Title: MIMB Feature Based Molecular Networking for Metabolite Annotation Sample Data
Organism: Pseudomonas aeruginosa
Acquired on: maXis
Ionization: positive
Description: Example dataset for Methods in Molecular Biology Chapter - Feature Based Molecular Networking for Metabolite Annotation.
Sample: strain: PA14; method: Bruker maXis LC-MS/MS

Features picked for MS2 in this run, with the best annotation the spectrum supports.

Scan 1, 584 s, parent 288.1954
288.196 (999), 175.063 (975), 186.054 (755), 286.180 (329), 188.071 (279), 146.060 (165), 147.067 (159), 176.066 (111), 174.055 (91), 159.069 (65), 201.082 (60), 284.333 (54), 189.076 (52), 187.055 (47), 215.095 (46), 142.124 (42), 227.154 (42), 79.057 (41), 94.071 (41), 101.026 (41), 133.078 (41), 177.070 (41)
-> Fragment formulas: 188.071 C11H10NO2+, 174.055 C10H8NO2+, 146.060 C9H8NO+. Ion formula C18H26NO2+; adduct and structure open. Likely class: Quinolines and derivatives. Confidence 1.00.

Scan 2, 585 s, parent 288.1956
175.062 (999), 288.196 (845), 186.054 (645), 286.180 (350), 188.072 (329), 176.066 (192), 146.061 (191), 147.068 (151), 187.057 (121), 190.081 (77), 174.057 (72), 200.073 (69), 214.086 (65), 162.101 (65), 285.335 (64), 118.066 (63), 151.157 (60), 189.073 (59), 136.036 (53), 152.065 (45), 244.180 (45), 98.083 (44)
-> Fragments: 188.072 C11H10NO2+, 146.061 C9H8NO+. Ion formula C18H26NO2+; adduct and structure open. Likely class: Quinolines and derivatives. Confidence 1.00.

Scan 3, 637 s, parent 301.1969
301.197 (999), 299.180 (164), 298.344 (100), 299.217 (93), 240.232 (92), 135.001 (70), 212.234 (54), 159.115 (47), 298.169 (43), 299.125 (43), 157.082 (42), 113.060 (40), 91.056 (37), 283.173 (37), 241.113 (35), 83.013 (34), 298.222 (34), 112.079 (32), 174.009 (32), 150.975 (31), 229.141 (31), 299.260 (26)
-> Unassigned.

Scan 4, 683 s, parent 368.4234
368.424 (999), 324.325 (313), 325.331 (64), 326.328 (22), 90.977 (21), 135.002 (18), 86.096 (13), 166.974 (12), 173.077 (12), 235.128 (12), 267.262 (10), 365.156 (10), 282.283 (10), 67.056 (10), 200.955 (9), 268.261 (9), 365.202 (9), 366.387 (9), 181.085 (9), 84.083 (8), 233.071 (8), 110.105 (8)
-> Not annotated.

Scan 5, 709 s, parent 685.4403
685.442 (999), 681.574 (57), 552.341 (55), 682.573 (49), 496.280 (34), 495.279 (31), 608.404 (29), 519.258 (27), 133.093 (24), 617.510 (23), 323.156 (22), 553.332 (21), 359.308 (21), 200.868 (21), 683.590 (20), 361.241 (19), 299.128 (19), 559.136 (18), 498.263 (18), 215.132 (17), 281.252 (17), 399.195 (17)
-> No annotation.

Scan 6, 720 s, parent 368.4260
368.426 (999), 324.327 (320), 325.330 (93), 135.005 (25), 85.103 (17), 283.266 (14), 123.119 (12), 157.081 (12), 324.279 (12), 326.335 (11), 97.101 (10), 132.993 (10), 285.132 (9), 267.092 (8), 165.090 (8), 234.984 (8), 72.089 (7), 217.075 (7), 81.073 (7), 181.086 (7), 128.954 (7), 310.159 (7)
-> No confident match or formula.

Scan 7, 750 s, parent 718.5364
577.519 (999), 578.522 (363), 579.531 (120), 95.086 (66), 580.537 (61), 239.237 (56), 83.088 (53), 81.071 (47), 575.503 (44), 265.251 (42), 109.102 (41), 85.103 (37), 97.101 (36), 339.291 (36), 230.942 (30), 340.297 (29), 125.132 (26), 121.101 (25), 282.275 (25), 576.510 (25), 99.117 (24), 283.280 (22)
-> Fragment formulas: 577.519 C37H69O4+, 239.237 C16H31O+, 95.086 C7H11+. phosphatidylethanolamine; PE 34:1; C39H76NO8P; [M+H]+.

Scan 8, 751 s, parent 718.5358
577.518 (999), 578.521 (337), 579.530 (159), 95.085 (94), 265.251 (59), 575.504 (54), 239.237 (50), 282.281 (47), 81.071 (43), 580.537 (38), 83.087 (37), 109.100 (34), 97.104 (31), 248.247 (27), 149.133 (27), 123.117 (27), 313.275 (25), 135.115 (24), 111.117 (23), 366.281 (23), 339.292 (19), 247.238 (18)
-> Peaks explained: 577.518 C37H69O4+, 265.251 C18H33O+, 95.085 C7H11+. Level 3: PE 34:1 | C39H76NO8P | [M+H]+. Only the total of carbons and double bonds is known.

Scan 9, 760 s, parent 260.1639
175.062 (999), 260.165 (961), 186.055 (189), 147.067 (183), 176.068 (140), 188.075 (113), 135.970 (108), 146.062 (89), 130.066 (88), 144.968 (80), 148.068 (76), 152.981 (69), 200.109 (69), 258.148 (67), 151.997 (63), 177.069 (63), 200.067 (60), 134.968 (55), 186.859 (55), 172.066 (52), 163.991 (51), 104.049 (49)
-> Likely formula C16H21NO2 ([M+H]+, ion C16H22NO2+). Likely class: Quinolines and derivatives. Confidence 0.99.
Structure candidates for C16H21NO2 [M+H]+, most likely first: 2-heptyl-3-hydroxy-4(1H)-Quinolone, CCCCCCCc1nc2ccccc2c(O)c1O: 32%; something else: 68%

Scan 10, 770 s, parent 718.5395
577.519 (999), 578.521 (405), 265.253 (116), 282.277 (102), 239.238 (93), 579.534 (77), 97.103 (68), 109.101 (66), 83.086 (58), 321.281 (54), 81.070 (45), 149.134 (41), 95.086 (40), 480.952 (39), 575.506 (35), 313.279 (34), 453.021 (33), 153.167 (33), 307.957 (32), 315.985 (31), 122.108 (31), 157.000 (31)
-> Fragment formulas: 577.519 C37H69O4+, 265.253 C18H33O+, 239.238 C16H31O+. [M+H]+ of PE 34:1, C39H76NO8P (rule-based lipid annotation).

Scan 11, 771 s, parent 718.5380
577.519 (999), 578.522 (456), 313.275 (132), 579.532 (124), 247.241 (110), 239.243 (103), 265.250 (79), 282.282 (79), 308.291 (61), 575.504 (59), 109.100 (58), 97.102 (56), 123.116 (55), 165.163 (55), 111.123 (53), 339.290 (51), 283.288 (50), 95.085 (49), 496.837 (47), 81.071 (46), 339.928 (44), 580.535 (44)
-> Fragments: 579.532 C37H71O4+, 577.519 C37H69O4+, 575.504 C37H67O4+, 313.275 C19H37O3+, 247.241 C18H31+, 109.100 C8H13+. [M+H]+ of PE 34:1, C39H76NO8P (rule-based lipid annotation). Sum composition; the individual chains are not resolved.
